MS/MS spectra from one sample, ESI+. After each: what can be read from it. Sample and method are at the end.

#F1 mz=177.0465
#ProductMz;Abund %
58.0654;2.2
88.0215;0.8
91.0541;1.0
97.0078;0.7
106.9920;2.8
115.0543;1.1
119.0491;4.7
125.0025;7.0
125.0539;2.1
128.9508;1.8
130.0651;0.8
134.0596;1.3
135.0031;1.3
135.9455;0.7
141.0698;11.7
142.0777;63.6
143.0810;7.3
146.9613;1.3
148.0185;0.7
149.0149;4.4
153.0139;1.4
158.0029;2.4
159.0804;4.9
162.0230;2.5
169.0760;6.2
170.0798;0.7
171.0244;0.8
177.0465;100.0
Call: The ion is C11H10Cl+. Possibly formed in the source. Estimated probability 0.96. tR 2.6 min.

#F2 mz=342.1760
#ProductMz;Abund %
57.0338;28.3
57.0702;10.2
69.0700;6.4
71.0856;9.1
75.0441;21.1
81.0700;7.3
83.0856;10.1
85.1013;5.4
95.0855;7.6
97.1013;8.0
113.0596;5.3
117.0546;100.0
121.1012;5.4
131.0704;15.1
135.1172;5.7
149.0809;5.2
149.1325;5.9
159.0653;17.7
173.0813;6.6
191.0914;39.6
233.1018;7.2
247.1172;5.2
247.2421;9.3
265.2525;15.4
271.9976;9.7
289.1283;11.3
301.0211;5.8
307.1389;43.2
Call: Assigned ions: 307.1389 C13H23O8+, 191.0914 C8H15O5+, 117.0546 C5H9O3+, 57.0338 C3H5O+. Likely formula C13H24O9 ([M+NH4]+, ion C13H28NO9+). Likely class: Glycerolipids. Estimated probability 0.95. tR 2.6 min.
Possible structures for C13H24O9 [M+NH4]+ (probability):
- CC(=O)OCC(O)COCC(O)COCC(O)COC(C)=O: 0.26
- CC(=O)OCC(COCC(O)COCC(O)CO)OC(C)=O: 0.07
- O=CCOC(CO)COCC(CO)OCC(CO)OCC=O: 0.04
- other: 0.63

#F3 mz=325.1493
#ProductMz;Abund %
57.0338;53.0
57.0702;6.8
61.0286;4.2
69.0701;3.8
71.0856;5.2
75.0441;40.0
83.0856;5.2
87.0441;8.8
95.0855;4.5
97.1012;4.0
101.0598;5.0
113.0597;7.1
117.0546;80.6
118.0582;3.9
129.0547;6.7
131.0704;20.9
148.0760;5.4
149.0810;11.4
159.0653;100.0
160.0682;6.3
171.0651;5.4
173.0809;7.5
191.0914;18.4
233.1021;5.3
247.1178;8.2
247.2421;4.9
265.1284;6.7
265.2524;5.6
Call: Main product ions: 191.0914 C8H15O5+, 159.0653 C7H11O4+, 131.0704 C6H11O3+, 117.0546 C5H9O3+, 75.0441 C3H7O2+, 57.0338 C3H5O+. Likely formula C13H24O9 ([M+H]+, ion C13H25O9+). Estimated probability 0.97. tR 2.7 min.
Possible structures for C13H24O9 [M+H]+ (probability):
- CC(=O)OCC(COCC(O)COCC(O)CO)OC(C)=O: 0.28
- CC(=O)OCC(O)COCC(O)COCC(O)COC(C)=O: 0.14
- other: 0.58

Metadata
Organism: Baboon
Acquired on: Q Exactive
Study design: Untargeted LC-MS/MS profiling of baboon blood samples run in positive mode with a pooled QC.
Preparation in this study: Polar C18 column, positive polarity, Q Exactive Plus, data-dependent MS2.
Sample: method: Polar C18, positive polarity, Q Exactive Plus, ddMS2; material: blood
Dataset: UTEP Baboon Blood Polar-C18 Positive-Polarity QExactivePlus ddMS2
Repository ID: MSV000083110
